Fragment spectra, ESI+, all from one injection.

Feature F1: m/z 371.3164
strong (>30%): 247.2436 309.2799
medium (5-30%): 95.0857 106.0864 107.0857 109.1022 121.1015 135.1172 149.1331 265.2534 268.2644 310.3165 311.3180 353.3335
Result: Likely formula C22H42O4 ([M+H]+, ion C22H43O4+). Likely class: Fatty Acyls. tR 11.1 min.
Candidates for C22H42O4 [M+H]+, with the chance of each: 2-(2-hydroxyethoxy)ethyl (Z)-octadec-9-enoate, CCCCCCCCC=CCCCCCCCC(=O)OCCOCCO: 0.48 | none of these: 0.52
Annotated peaks: 309.2799 = C20H37O2+ loss of C2H6O2 | 265.2534 = C18H33O+ loss of C4H10O3 | 149.1331 = C11H17+ | 135.1172 = C10H15+ | 121.1015 = C9H13+ | 109.1022 = C8H13+ | 107.0857 = C8H11+ | 95.0857 = C7H11+

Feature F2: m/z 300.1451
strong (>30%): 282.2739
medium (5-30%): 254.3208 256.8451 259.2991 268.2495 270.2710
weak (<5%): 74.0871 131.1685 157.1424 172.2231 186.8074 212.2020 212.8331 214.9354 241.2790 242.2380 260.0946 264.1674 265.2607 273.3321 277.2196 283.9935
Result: Not annotated. tR 9.1 min.

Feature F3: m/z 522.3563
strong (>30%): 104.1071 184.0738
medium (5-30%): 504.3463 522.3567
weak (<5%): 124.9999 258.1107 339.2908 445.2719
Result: Level 3: LPC 18:1 | C26H52NO7P | [M+H]+. tR 8.1 min.
Annotated peaks: 522.3567 = precursor | 504.3463 = C26H51NO6P+ loss of H2O | 184.0738 = C5H15NO4P+ | 104.1071 = C5H14NO+

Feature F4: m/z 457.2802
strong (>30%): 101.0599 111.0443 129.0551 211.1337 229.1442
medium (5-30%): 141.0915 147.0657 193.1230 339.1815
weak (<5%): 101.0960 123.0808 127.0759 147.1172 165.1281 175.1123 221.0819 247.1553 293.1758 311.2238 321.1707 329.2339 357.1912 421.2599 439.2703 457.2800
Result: Best ion formula, uncertain: C24H41O8+. tR 5.0 min.
Annotated peaks: 457.2800 = precursor | 439.2703 = C24H39O7+ loss of H2O | 339.1815 = C18H27O6+ loss of C6H14O2 | 229.1442 = C12H21O4+ | 211.1337 = C12H19O3+ | 193.1230 = C12H17O2+ | 175.1123 = C12H15O+ | 147.1172 = C11H15+ | 147.0657 = C6H11O4+ | 141.0915 = C8H13O2+ | 129.0551 = C6H9O3+ | 111.0443 = C6H7O2+ | 101.0599 = C5H9O2+

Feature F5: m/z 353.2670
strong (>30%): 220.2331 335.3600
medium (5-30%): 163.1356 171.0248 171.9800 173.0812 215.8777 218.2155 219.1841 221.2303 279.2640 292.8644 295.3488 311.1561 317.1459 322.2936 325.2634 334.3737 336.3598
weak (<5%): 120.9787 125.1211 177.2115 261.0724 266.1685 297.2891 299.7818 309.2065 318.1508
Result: No annotation. tR 9.9 min.

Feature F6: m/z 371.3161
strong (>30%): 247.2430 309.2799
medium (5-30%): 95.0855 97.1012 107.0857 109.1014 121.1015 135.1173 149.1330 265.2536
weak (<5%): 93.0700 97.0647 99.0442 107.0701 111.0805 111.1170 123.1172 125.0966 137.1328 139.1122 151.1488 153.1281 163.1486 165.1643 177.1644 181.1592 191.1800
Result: Likely formula C22H42O4 ([M+H]+, ion C22H43O4+). Likely class: Fatty Acyls. tR 10.9 min.
Candidates for C22H42O4 [M+H]+, with the chance of each: 2-(2-hydroxyethoxy)ethyl (Z)-octadec-9-enoate, CCCCCCCCC=CCCCCCCCC(=O)OCCOCCO: 0.48 | none of these: 0.52
Annotated peaks: 309.2799 = C20H37O2+ loss of C2H6O2 | 265.2536 = C18H33O+ loss of C4H10O3 | 163.1486 = C12H19+ | 149.1330 = C11H17+ | 135.1173 = C10H15+ | 123.1172 = C9H15+ | 121.1015 = C9H13+ | 109.1014 = C8H13+ | 107.0857 = C8H11+ | 97.1012 = C7H13+ | 97.0647 = C6H9O+ | 95.0855 = C7H11+

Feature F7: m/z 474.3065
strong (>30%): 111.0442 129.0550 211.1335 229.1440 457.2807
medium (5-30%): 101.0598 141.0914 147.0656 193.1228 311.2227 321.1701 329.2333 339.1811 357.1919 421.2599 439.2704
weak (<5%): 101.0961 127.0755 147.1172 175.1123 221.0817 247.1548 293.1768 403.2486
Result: The ion is C24H44NO8+. tR 5.0 min.
Annotated peaks: 457.2807 = C24H41O8+ loss of NH3 | 439.2704 = C24H39O7+ loss of H2O + NH3 | 421.2599 = C24H37O6+ loss of 2 H2O + NH3 | 357.1919 = C18H29O7+ loss of C6H15NO | 329.2333 = C18H33O5+ loss of C6H11NO3 | 311.2227 = C18H31O4+ loss of C6H13NO4 | 247.1548 = C12H23O5+ | 229.1440 = C12H21O4+ | 211.1335 = C12H19O3+ | 193.1228 = C12H17O2+ | 175.1123 = C12H15O+ | 147.1172 = C11H15+ | 147.0656 = C6H11O4+ | 141.0914 = C8H13O2+ | 129.0550 = C6H9O3+ | 111.0442 = C6H7O2+ | 101.0598 = C5H9O2+

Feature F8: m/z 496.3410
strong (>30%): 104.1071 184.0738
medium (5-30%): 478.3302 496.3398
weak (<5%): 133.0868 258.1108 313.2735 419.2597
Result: Lipid: LPC 16:0 (C24H50NO7P, [M+H]+). Branching and the place of the chain on the backbone are not determined. tR 8.0 min.
Annotated peaks: 496.3398 = precursor | 478.3302 = C24H49NO6P+ loss of H2O | 184.0738 = C5H15NO4P+ | 104.1071 = C5H14NO+

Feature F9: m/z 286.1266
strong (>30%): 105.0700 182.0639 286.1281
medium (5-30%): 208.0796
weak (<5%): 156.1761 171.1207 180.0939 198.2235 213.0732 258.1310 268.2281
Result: Likely formula C17H19NOS ([M+H]+, ion C17H20NOS+). Likely class: Benzene and substituted derivatives. tR 5.6 min.
Annotated peaks: 286.1281 = precursor | 208.0796 = C11H14NOS+ loss of C6H6 | 182.0639 = C9H12NOS+ loss of C8H8 | 105.0700 = C8H9+ loss of C9H11NOS

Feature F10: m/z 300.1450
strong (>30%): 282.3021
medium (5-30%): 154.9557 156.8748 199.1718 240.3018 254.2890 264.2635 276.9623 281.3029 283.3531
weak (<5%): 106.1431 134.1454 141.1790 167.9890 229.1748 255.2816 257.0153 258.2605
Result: Unknown. tR 10.1 min.

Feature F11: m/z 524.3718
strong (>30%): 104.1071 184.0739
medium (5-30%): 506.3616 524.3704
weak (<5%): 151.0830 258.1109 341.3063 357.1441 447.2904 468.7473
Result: [M+H]+ of LPC 18:0, C26H54NO7P (rule-based lipid annotation). tR 9.7 min.
Annotated peaks: 524.3704 = precursor | 506.3616 = C26H53NO6P+ loss of H2O | 184.0739 = C5H15NO4P+ | 104.1071 = C5H14NO+

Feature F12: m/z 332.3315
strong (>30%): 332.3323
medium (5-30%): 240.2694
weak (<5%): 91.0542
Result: Benzyl-dimethyl-tetradecylammonium, CCCCCCCCCCCCCC[N+](C)(C)Cc1ccccc1 or a close isomer (C23H42N, [M]+). Likely class: Benzene and substituted derivatives. tR 7.5 min.
Candidates for C23H42N [M]+, with the chance of each: Benzyl-dimethyl-tetradecylammonium, CCCCCCCCCCCCCC[N+](C)(C)Cc1ccccc1: 0.96 | none of these: 0.04
Annotated peaks: 332.3323 = precursor | 240.2694 = C16H34N+ loss of C7H8 | 91.0542 = C7H7+

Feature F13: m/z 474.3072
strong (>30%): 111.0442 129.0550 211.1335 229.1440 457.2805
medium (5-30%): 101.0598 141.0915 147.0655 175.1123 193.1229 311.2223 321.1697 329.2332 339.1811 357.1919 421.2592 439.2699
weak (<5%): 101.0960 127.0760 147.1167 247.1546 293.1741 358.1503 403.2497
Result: The ion is C24H44NO8+. tR 5.2 min.
Annotated peaks: 457.2805 = C24H41O8+ loss of NH3 | 439.2699 = C24H39O7+ loss of H2O + NH3 | 421.2592 = C24H37O6+ loss of 2 H2O + NH3 | 357.1919 = C18H29O7+ loss of C6H15NO | 329.2332 = C18H33O5+ loss of C6H11NO3 | 311.2223 = C18H31O4+ loss of C6H13NO4 | 247.1546 = C12H23O5+ | 229.1440 = C12H21O4+ | 211.1335 = C12H19O3+ | 193.1229 = C12H17O2+ | 175.1123 = C12H15O+ | 147.0655 = C6H11O4+ | 141.0915 = C8H13O2+ | 129.0550 = C6H9O3+ | 111.0442 = C6H7O2+ | 101.0598 = C5H9O2+

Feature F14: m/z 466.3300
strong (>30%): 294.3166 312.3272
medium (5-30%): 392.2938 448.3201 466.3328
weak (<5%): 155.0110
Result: Likely formula C23H48NO6P ([M+H]+, ion C23H49NO6P+). Likely class: Glycerophospholipids. tR 10.7 min.
Annotated peaks: 466.3328 = precursor | 448.3201 = C23H47NO5P+ loss of H2O | 392.2938 = C20H43NO4P+ loss of C3H6O2 | 312.3272 = C20H42NO+ loss of C3H7O5P | 294.3166 = C20H40N+ loss of C3H9O6P

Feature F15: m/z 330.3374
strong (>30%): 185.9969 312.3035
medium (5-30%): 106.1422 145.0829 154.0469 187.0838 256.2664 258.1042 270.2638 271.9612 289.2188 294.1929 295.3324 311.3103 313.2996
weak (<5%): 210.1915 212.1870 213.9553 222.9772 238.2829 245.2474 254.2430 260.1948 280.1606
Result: The ion is C20H44NO2+. tR 8.3 min.
Annotated peaks: 245.2474 = C15H33O2+ loss of C5H11N

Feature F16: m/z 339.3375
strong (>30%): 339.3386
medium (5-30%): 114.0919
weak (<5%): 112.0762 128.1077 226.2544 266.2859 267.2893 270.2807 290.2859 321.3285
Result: The ion is C21H43N2O+. tR 6.7 min.
Annotated peaks: 339.3386 = precursor | 321.3285 = C21H41N2+ loss of H2O | 290.2859 = C20H36N+ loss of CH7NO | 270.2807 = C17H36NO+ loss of C4H7N | 266.2859 = C18H36N+ loss of C3H7NO | 226.2544 = C15H32N+ loss of C6H11NO | 128.1077 = C7H14NO+ | 114.0919 = C6H12NO+ | 112.0762 = C6H10NO+

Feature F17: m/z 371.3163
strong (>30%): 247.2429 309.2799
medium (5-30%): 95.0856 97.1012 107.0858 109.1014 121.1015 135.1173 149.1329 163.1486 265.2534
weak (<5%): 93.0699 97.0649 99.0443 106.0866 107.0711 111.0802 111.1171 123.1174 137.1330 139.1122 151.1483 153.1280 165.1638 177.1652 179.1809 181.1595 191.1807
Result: Likely formula C22H42O4 ([M+H]+, ion C22H43O4+). Likely class: Fatty Acyls. tR 11.3 min.
Candidates for C22H42O4 [M+H]+, with the chance of each: 2-(2-hydroxyethoxy)ethyl (Z)-octadec-9-enoate, CCCCCCCCC=CCCCCCCCC(=O)OCCOCCO: 0.48 | none of these: 0.52
Annotated peaks: 309.2799 = C20H37O2+ loss of C2H6O2 | 265.2534 = C18H33O+ loss of C4H10O3 | 163.1486 = C12H19+ | 149.1329 = C11H17+ | 135.1173 = C10H15+ | 123.1174 = C9H15+ | 121.1015 = C9H13+ | 109.1014 = C8H13+ | 107.0858 = C8H11+ | 97.1012 = C7H13+ | 97.0649 = C6H9O+ | 95.0856 = C7H11+

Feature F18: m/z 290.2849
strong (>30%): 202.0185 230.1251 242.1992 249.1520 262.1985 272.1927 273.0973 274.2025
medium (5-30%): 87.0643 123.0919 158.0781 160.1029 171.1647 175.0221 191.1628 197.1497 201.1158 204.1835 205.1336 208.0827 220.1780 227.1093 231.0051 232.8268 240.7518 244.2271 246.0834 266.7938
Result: No annotation. tR 5.7 min.

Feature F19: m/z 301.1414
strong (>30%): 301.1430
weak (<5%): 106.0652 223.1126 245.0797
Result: The ion is C16H22NaO4+. tR 6.4 min.
Annotated peaks: 301.1430 = precursor | 245.0797 = C12H14NaO4+ loss of C4H8 | 223.1126 = C16H15O+ loss of H7NaO3

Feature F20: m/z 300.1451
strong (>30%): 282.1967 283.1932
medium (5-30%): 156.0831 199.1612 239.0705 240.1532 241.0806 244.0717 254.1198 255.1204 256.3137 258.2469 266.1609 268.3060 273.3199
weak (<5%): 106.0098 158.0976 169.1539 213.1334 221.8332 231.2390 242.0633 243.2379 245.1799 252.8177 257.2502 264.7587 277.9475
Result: Unassigned. tR 5.4 min.

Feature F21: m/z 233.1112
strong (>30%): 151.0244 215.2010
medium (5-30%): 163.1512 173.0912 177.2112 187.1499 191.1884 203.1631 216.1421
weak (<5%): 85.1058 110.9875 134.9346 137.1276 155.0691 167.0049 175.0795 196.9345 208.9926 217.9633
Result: Unassigned. tR 5.5 min.

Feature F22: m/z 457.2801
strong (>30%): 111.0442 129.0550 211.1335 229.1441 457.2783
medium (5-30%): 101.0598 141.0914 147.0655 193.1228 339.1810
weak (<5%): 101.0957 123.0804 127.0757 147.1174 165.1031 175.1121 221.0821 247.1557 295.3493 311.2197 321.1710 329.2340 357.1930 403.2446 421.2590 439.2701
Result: Best ion formula, uncertain: C24H41O8+. tR 5.1 min.
Annotated peaks: 457.2783 = precursor | 439.2701 = C24H39O7+ loss of H2O | 339.1810 = C18H27O6+ loss of C6H14O2 | 229.1441 = C12H21O4+ | 211.1335 = C12H19O3+ | 193.1228 = C12H17O2+ | 175.1121 = C12H15O+ | 147.1174 = C11H15+ | 147.0655 = C6H11O4+ | 141.0914 = C8H13O2+ | 129.0550 = C6H9O3+ | 111.0442 = C6H7O2+ | 101.0598 = C5H9O2+

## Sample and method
Species: Homo sapiens
Acquired on: LTQ Orbitrap Velos
Study design: Lipidomics of human cell lines to see how Zika virus infection changes host lipids, especially sphingolipids. Huh7 cells were mock or Zika infected for 24 and 48 h, HEK293T cells expressed ZIKV NS4B versus empty vector, and Huh7 cells were treated with sphingolipid synthesis inhibitors versus vehicle.
Genotype: ZIKV NS4B expression
Strain: HEK293T cell line
Material: cultured cells (lipid extract)
Method: positive ion mode lipidomics, LC-MS/MS
Project: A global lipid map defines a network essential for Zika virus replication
Keywords: lipidomics, Zika virus
